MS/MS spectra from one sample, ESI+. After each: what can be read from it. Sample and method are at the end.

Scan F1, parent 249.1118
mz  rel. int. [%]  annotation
118.0774  16  C9H10+•
129.0695  10  C10H9+ (loss of C4H8O4)
131.0854  19  C10H11+ (loss of C4H6O4)
147.0441  9  C9H7O2+ (loss of C5H10O2)
157.0647  7  C11H9O+ (loss of C3H8O3)
159.0803  42  C11H11O+ (loss of C3H6O3)
160.1245  4
161.0959  68  C11H13O+ (loss of C3H4O3)
162.0992  6
171.0798  7  C12H11O+ (loss of C2H6O3)
187.0751  23  C12H11O2+ (loss of C2H6O2)
189.0908  19  C12H13O2+ (loss of C2H4O2)
199.0751  5  C13H11O2+ (loss of CH6O2)
204.0779  16  C12H12O3+•
216.0776  5
221.1163  6  C13H17O3+ (loss of CO)
231.1014  13  C14H15O3+ (loss of H2O)
249.1117  100  C14H17O4+ (precursor)
-> Composition C14H17O4+; not identified further. tR 8.7 min.

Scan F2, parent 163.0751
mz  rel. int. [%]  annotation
55.0543  23  C4H7+ (loss of C6H4O2)
57.0701  36
81.0698  6  C6H9+ (loss of C4H2O2)
82.0137  5
89.0595  52
103.0537  8  C8H7+ (loss of C2H4O2)
105.0334  97  C7H5O+ (loss of C3H6O)
107.0489  100  C7H7O+ (loss of C3H4O)
117.0699  8  C9H9+ (loss of CH2O2)
121.0278  5  C7H5O2+ (loss of C3H6)
121.0647  17  C8H9O+ (loss of C2H2O)
131.0490  48  C9H7O+ (loss of CH4O)
132.0334  9
135.0439  93  C8H7O2+ (loss of C2H4)
136.0472  6
139.0068  6
145.0647  27  C10H9O+ (loss of H2O)
163.0750  83  C10H11O2+ (precursor)
-> Composition C10H11O2+; not identified further. tR 9.0 min.

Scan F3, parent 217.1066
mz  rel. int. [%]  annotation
69.0699  13  C5H9+ (loss of C5H8O5)
83.0489  25  C5H7O+ (loss of C5H10O4)
89.0591  6  C4H9O2+ (loss of C6H8O3)
101.0595  11  C5H9O2+ (loss of C5H8O3)
111.0438  50  C6H7O2+ (loss of C4H10O3)
111.1164  6  C8H15+ (loss of C2H2O5)
155.0699  100  C8H11O3+ (loss of C2H6O2)
156.0729  7
173.0806  83  C8H13O4+ (loss of C2H4O)
199.0966  10  C10H15O4+ (loss of H2O)
217.1057  65  C10H17O5+ (precursor)
-> Composition C10H17O5+; not identified further. tR 9.0 min.

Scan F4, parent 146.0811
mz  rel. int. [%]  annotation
82.0651  16  C5H8N+ (loss of CH2O2 + H2O)
100.0756  100  C5H10NO+ (loss of CH2O2)
101.0790  4
103.9555  14
104.0085  10
105.9538  23
119.0488  6
122.0192  11
123.9642  8
124.0146  12
128.0703  7  C6H10NO2+ (loss of H2O)
146.0810  99  C6H12NO3+ (precursor)
-> Ion C6H12NO3+, likely [M+H]+ of C6H11NO3; structure open. Class: Carboxylic acids and derivatives. tR 8.8 min.
Ranked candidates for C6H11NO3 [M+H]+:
  CN1CC(O)CC1C(=O)O (6%)
  O=C(O)C1CCC(O)CN1 (6%)
  O=C(O)C1CC(O)CCN1 (3%)
  none of these (85%)

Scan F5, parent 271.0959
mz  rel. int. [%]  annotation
91.0541  10  C7H7+ (loss of C9H8O4)
107.0489  18  C7H7O+ (loss of C9H8O3)
119.0489  22  C8H7O+ (loss of C8H8O3)
121.0650  7  C8H9O+ (loss of C8H6O3)
137.0595  36  C8H9O2+ (loss of C8H6O2)
147.0440  7  C9H7O2+ (loss of C7H8O2)
153.0699  7  C12H9+ (loss of C4H6O4)
155.0853  8  C12H11+ (loss of C4H4O4)
165.0700  59  C13H9+ (loss of C3H6O4)
183.0799  80  C13H11O+ (loss of C3H4O3)
193.0646  27  C14H9O+ (loss of C2H6O3)
210.0682  6
211.0748  100  C14H11O2+ (loss of C2H4O2)
212.0809  16
221.0588  37  C15H9O2+ (loss of CH6O2)
222.0624  6
239.0704  20  C15H11O3+ (loss of CH4O)
271.0961  59  C16H15O4+ (precursor)
-> Composition C16H15O4+; not identified further. Class: Stilbenes. tR 9.1 min.

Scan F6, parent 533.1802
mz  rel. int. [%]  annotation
107.0491  100  C7H7O+
123.0438  18  C7H7O2+
131.0492  8  C9H7O+
137.0234  32  C7H5O3+
137.0596  41  C8H9O2+
147.0440  7  C9H7O2+
149.0602  6  C9H9O2+
163.0391  6  C9H7O3+
243.0658  7  C14H11O4+
245.0807  16  C14H13O4+
255.0652  17  C15H11O4+
255.1010  11  C16H15O3+
257.0806  12  C15H13O4+
269.0806  14  C16H13O4+
271.0960  9  C16H15O4+
285.0737  11
-> Ion C30H29O9+, likely [M+H]+ of C30H28O9; structure open. tR 9.0 min.

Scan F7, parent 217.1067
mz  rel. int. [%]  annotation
55.0542  4  C4H7+ (loss of C6H10O5)
69.0698  11  C5H9+ (loss of C5H8O5)
83.0490  22  C5H7O+ (loss of C5H10O4)
83.0849  4  C6H11+ (loss of C4H6O5)
89.0596  7  C4H9O2+ (loss of C6H8O3)
101.0597  9  C5H9O2+ (loss of C5H8O3)
111.0438  55  C6H7O2+ (loss of C4H10O3)
111.1163  7  C8H15+ (loss of C2H2O5)
129.0697  4
155.0699  100  C8H11O3+ (loss of C2H6O2)
156.0730  6
173.0806  92  C8H13O4+ (loss of C2H4O)
174.0839  4
199.0960  10  C10H15O4+ (loss of H2O)
217.1060  61  C10H17O5+ (precursor)
-> Composition C10H17O5+; not identified further. tR 8.6 min.

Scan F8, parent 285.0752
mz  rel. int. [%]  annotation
97.0281  4  C5H5O2+ (loss of C11H8O3)
98.9835  6
107.0490  50  C7H7O+ (loss of C9H6O4)
123.0438  61  C7H7O2+ (loss of C9H6O3)
151.0386  4  C8H7O3+ (loss of C8H6O2)
160.9765  4
161.0958  11
221.0610  6
225.0890  4
229.0856  100  C14H13O3+ (loss of C2O2)
253.0844  22
257.0799  25  C15H13O4+ (loss of CO)
270.0527  6
285.0753  65  C16H13O5+ (precursor)
-> Ion C16H13O5+, likely [M+H]+ of C16H12O5; structure open. tR 9.0 min.

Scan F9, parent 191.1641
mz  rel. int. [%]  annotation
57.0701  16  C4H9+ (loss of C6H14O3)
59.0493  100  C3H7O+ (loss of C7H16O2)
73.0648  15  C4H9O+ (loss of C6H14O2)
101.0597  18  C5H9O2+ (loss of C5H14O)
105.9629  28
107.0491  7
133.1008  6
149.0237  11
149.9523  10
150.0267  6
-> Ion C10H23O3+, likely [M+H]+ of C10H22O3; structure open. Class: Organooxygen compounds. tR 8.8 min.
Ranked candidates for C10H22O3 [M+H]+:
  1-(1-butoxypropan-2-yloxy)propan-2-ol, CCCCOCC(C)OCC(C)O (20%)
  2-(2-butoxypropoxy)propan-1-ol, CCCCOC(C)COC(C)CO (4%)
  none of these (76%)

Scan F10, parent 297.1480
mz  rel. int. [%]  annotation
107.0490  100  C7H7O+ (loss of C12H14O2)
123.0436  19  C7H7O2+ (loss of C12H14O)
133.0648  29  C9H9O+ (loss of C10H12O2)
147.0803  5  C10H11O+ (loss of C9H10O2)
149.0233  16  C8H5O3+ (loss of C11H16)
167.0709  4  C9H11O3+ (loss of C10H10)
181.0487  4
233.0817  5
-> Composition C19H21O3+; not identified further. tR 8.6 min.

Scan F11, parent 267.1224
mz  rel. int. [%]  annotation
98.9840  9
129.0698  5  C10H9+ (loss of C4H10O5)
131.0854  11  C10H11+ (loss of C4H8O5)
159.0802  23  C11H11O+ (loss of C3H8O4)
161.0957  8  C11H13O+ (loss of C3H6O4)
187.0749  19  C12H11O2+ (loss of C2H8O3)
189.0903  9  C12H13O2+ (loss of C2H6O3)
204.0776  8
219.1010  7  C13H15O3+ (loss of CH4O2)
221.1168  7  C13H17O3+ (loss of CH2O2)
231.1017  9  C14H15O3+ (loss of 2 H2O)
249.1116  100  C14H17O4+ (loss of H2O)
250.1150  9
-> Ion C14H19O5+, likely [M+H]+ of C14H18O5; structure open. tR 8.6 min.

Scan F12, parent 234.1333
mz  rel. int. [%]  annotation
100.1120  5
101.0596  7  C5H9O2+ (loss of C5H11NO3)
111.0441  23  C6H7O2+ (loss of C4H13NO3)
155.0702  33  C8H11O3+ (loss of C2H9NO2)
163.0060  6
173.0809  54  C8H13O4+ (loss of C2H7NO)
175.0755  6
189.0210  13
189.0552  10
199.0969  7  C10H15O4+ (loss of H2O + NH3)
207.0317  7
217.1071  100  C10H17O5+ (loss of NH3)
218.1104  8
-> Composition C10H20NO5+; not identified further. tR 8.8 min.

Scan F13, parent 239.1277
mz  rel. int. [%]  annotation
59.0493  37  C3H7O+ (loss of C10H12O3)
95.0489  4  C6H7O+ (loss of C7H12O3)
103.0752  4  C5H11O2+ (loss of C8H8O2)
105.0334  100  C7H5O+ (loss of C6H14O3)
107.0486  6  C7H7O+ (loss of C6H12O3)
163.0750  68  C10H11O2+ (loss of C3H8O2)
174.0437  5
-> Ion C13H19O4+, likely [M+H]+ of C13H18O4; structure open. tR 8.8 min.
Ranked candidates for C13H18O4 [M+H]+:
  2-[2-(2-methoxyethoxy)ethoxy]-1-phenylethanone, COCCOCCOCC(=O)c1ccccc1 (14%)
  1-(2-hydroxypropoxy)propan-2-yl benzoate, CC(O)COCC(C)OC(=O)c1ccccc1 (9%)
  none of these (77%)

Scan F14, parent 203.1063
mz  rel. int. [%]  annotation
107.0488  5  C7H7O+ (loss of C6H8O)
147.1166  4  C11H15+ (loss of C2O2)
157.0493  4
157.0646  21  C11H9O+ (loss of C2H6O)
157.1008  13  C12H13+ (loss of CH2O2)
159.0801  14  C11H11O+ (loss of C2H4O)
185.0959  100  C13H13O+ (loss of H2O)
186.0996  8
203.1063  77  C13H15O2+ (precursor)
-> Composition C13H15O2+; not identified further. tR 9.1 min.

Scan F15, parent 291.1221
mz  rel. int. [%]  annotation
107.0490  100  C7H7O+ (loss of C9H12O4)
121.0647  25  C8H9O+ (loss of C8H10O4)
123.0443  9  C7H7O2+ (loss of C9H12O3)
125.0596  39  C7H9O2+ (loss of C9H10O3)
137.0596  42  C8H9O2+ (loss of C8H10O3)
149.0594  39  C9H9O2+ (loss of C7H10O3)
157.0835  64
177.0542  49  C10H9O3+ (loss of C6H10O2)
189.0910  9  C12H13O2+ (loss of C4H6O3)
201.0907  12  C13H13O2+ (loss of C3H6O3)
205.0166  40
217.0857  17  C13H13O3+ (loss of C3H6O2)
223.0273  35
227.0708  24  C14H11O3+ (loss of C2H8O2)
231.0645  9  C13H11O4+ (loss of C3H8O)
245.0485  9
245.0802  9  C14H13O4+ (loss of C2H6O)
273.0747  24
-> Composition C16H19O5+; not identified further. tR 8.8 min.

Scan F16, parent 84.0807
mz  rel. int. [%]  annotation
55.0543  20  C4H7+ (loss of CH3N)
56.0496  25  C3H6N+ (loss of C2H4)
67.0165  14
67.0542  16  C5H7+ (loss of NH3)
84.0806  100  C5H10N+ (precursor)
-> Composition C5H10N+; not identified further. tR 8.7 min.

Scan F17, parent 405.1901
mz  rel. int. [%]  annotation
107.0486  9  C7H7O+
117.0690  5  C9H9+
131.0487  7  C9H7O+
133.0644  9  C9H9O+
133.0921  5
137.0594  22  C8H9O2+
145.0647  4  C10H9O+
147.0440  38  C9H7O2+
149.0596  8  C9H9O2+
161.0595  25  C10H9O2+
163.0754  17  C10H11O2+
167.0701  100  C9H11O3+
179.0701  69  C10H11O3+
187.0756  5  C12H11O2+
193.0861  22  C11H13O3+
203.0698  9  C12H11O3+
-> Composition C22H29O7+; not identified further. tR 9.1 min.
Ranked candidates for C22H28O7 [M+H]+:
  COCC=Cc1ccc(OC(CO)C(OC)c2ccc(O)c(OC)c2)c(OC)c1 (5%)
  C=CCc1cc(OC)c(OC(C)C(O)c2cc(OC)c(O)c(OC)c2)c(OC)c1 (5%)
  COCC=Cc1ccc(OC(COC)C(O)c2ccc(O)c(OC)c2)c(OC)c1 (4%)
  none of these (86%)

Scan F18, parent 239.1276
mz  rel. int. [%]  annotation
105.0334  7  C7H5O+ (loss of C6H14O3)
107.0490  100  C7H7O+ (loss of C6H12O3)
157.0647  10  C11H9O+ (loss of C2H10O3)
157.1010  7  C12H13+ (loss of CH6O4)
159.0803  6  C11H11O+ (loss of C2H8O3)
163.0754  6  C10H11O2+ (loss of C3H8O2)
185.0959  57  C13H13O+ (loss of 3 H2O)
186.0992  5
203.1064  18  C13H15O2+ (loss of 2 H2O)
-> Ion C13H19O4+, likely [M+H]+ of C13H18O4; structure open. tR 9.0 min.

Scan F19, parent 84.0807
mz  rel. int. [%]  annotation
55.0544  18  C4H7+ (loss of CH3N)
56.0497  39  C3H6N+ (loss of C2H4)
84.0808  100  C5H10N+ (precursor)
-> Composition C5H10N+; not identified further. tR 8.9 min.

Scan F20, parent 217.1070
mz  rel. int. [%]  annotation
69.0699  12  C5H9+ (loss of C5H8O5)
83.0491  22  C5H7O+ (loss of C5H10O4)
89.0593  6  C4H9O2+ (loss of C6H8O3)
101.0594  10  C5H9O2+ (loss of C5H8O3)
111.0439  54  C6H7O2+ (loss of C4H10O3)
111.1163  5  C8H15+ (loss of C2H2O5)
129.0696  5
155.0701  100  C8H11O3+ (loss of C2H6O2)
156.0735  5
173.0807  86  C8H13O4+ (loss of C2H4O)
174.0835  5
199.0970  7  C10H15O4+ (loss of H2O)
217.1062  62  C10H17O5+ (precursor)
-> Composition C10H17O5+; not identified further. tR 8.8 min.

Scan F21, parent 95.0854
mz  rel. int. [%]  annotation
55.0544  5  C4H7+ (loss of C3H4)
67.0545  51  C5H7+ (loss of C2H4)
68.0497  5
72.0278  7
77.0383  7
82.0135  6
95.0855  100  C7H11+ (precursor)
-> Composition C7H11+; not identified further. tR 8.6 min.

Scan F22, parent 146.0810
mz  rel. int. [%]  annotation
73.0645  6  C4H9O+ (loss of C2H3NO2)
82.0649  17  C5H8N+ (loss of CH2O2 + H2O)
100.0755  99  C5H10NO+ (loss of CH2O2)
103.9554  15
104.0085  14
105.9537  26
119.0487  9
122.0191  12
123.9643  8
124.0148  20
128.0703  7  C6H10NO2+ (loss of H2O)
128.9507  6
146.0809  100  C6H12NO3+ (precursor)
-> Ion C6H12NO3+, likely [M+H]+ of C6H11NO3; structure open. Class: Carboxylic acids and derivatives. tR 8.6 min.
Ranked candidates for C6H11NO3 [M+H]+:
  CN1CC(O)CC1C(=O)O (6%)
  O=C(O)C1CCC(O)CN1 (6%)
  O=C(O)C1CC(O)CCN1 (3%)
  none of these (85%)

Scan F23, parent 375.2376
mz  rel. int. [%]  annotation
58.0028  6
74.0643  5
100.1118  7
107.0492  7  C7H7O+
107.0854  12  C8H11+
109.1011  6  C8H13+
111.9901  5
121.1010  26  C9H13+
135.1168  9  C10H15+
137.0594  44  C8H9O2+
153.0540  6  C8H9O3+
167.0704  10  C9H11O3+
177.1633  100  C13H21+ (loss of C6H14O7)
195.9206  6
-> Ion C19H35O7+, likely [M+H]+ of C19H34O7; structure open. tR 8.8 min.
Ranked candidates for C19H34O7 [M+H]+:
  Tsangane L 3-glucoside, CC1=C(CCC(C)O)C(C)(C)CC(OC2OC(CO)C(O)C(O)C2O)C1 (12%)
  CC1=C(CCC(C)OC2OC(CO)C(O)C(O)C2O)C(C)(C)CC(O)C1 (8%)
  none of these (80%)

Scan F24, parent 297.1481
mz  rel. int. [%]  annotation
107.0490  100  C7H7O+ (loss of C12H14O2)
108.0523  4
123.0439  13  C7H7O2+ (loss of C12H14O)
133.0645  41  C9H9O+ (loss of C10H12O2)
147.0803  10  C10H11O+ (loss of C9H10O2)
149.0228  5  C8H5O3+ (loss of C11H16)
-> Composition C19H21O3+; not identified further. tR 8.9 min.

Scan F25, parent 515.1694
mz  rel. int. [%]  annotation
107.0489  100  C7H7O+
123.0437  24  C7H7O2+
137.0594  85  C8H9O2+
149.0601  7  C9H9O2+
151.0384  19  C8H7O3+
167.0703  6  C9H11O3+
177.0543  37  C10H9O3+
241.0850  7  C15H13O3+
243.0665  10
245.0803  9  C14H13O4+
255.0652  51  C15H11O4+
255.1011  6  C16H15O3+
257.0815  10  C15H13O4+
267.0646  9  C16H11O4+
269.0800  21  C16H13O4+
271.0949  8  C16H15O4+
285.0756  19  C16H13O5+
361.1053  9  C22H17O5+ (loss of C8H10O3)
-> Ion C30H27O8+, likely [M+H]+ of C30H26O8; structure open. tR 8.8 min.

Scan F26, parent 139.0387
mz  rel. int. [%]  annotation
55.0543  6  C4H7+ (loss of C3O3)
56.9650  42
65.0386  10  C5H5+ (loss of C2H2O3)
69.0696  7
79.0539  7
81.0696  7
83.0491  16  C5H7O+ (loss of C2O2)
83.0854  12
93.0332  10  C6H5O+ (loss of CH2O2)
93.0699  11
95.0488  8  C6H7O+ (loss of CO2)
95.0852  7
98.9611  21
111.0439  63  C6H7O2+ (loss of CO)
116.9715  8
121.0281  7  C7H5O2+ (loss of H2O)
121.1010  9
139.0387  100  C7H7O3+ (precursor)
-> Composition C7H7O3+; not identified further. tR 9.0 min.

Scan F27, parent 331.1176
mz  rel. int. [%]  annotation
91.0541  87  C7H7+
98.9841  41
107.0489  18  C7H7O+
121.0643  6  C8H9O+
133.0645  7  C9H9O+ (loss of C9H10O5)
137.0594  100  C8H9O2+ (loss of C10H10O4)
149.0232  47  C8H5O3+ (loss of C10H14O3)
149.0596  53  C9H9O2+ (loss of C9H10O4)
151.0751  7  C9H11O2+ (loss of C9H8O4)
161.0596  29  C10H9O2+ (loss of C8H10O4)
162.0663  8
181.0639  6  C13H9O+ (loss of C5H10O5)
213.0910  19  C14H13O2+ (loss of C4H6O4)
221.0590  6  C15H9O2+ (loss of C3H10O4)
225.0913  11  C15H13O2+ (loss of C3H6O4)
241.0856  25  C15H13O3+ (loss of C3H6O3)
253.0856  33  C16H13O3+ (loss of C2H6O3)
318.8196  6
-> Ion C18H19O6+, likely [M+H]+ of C18H18O6; structure open. tR 8.5 min.

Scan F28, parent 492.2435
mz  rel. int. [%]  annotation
69.0335  46  C4H5O+
85.0281  22  C4H5O2+
87.0439  27  C4H7O2+
97.0283  57  C5H5O2+
115.0388  40  C5H7O3+
121.0646  100  C8H9O+
133.0493  12  C5H9O4+
151.0748  11  C9H11O2+
163.0749  38  C10H11O2+
163.1113  20  C11H15O+
175.1117  10
205.1222  13  C13H17O2+
-> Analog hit: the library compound | CC(CCc1ccc(O)cc1)OC1OC(COC2OCC(O)(CO)C2O)C(O)C(O)C1O | [M+NH4]+ | delta +14.0157 | +CH2. That gives C22H34O11 ([M+NH4]+). Most simply one more CH2 (methylated form or homolog), position undetermined. The scaffold is a hypothesis. tR 9.0 min.

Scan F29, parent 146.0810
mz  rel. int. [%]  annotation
64.9273  7
73.0647  8  C4H9O+ (loss of C2H3NO2)
82.0649  18  C5H8N+ (loss of CH2O2 + H2O)
91.0541  7
100.0756  100  C5H10NO+ (loss of CH2O2)
103.9555  20
104.0083  12
105.9537  41
119.0490  9
119.0856  7
121.9662  8
122.0192  10
123.9642  15
124.0150  15
128.0704  8  C6H10NO2+ (loss of H2O)
146.0811  90  C6H12NO3+ (precursor)
-> Ion C6H12NO3+, likely [M+H]+ of C6H11NO3; structure open. Class: Carboxylic acids and derivatives. tR 9.0 min.
Ranked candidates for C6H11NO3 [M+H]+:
  CN1CC(O)CC1C(=O)O (6%)
  O=C(O)C1CCC(O)CN1 (6%)
  O=C(O)C1CC(O)CCN1 (3%)
  none of these (85%)

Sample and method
Organisms in the study include: Aspergillaceae sp., Meruliaceae sp.
MS platform: Q Exactive Plus
Extract: 50/50 methanol/water
Material: unwetted wood shavings
Title: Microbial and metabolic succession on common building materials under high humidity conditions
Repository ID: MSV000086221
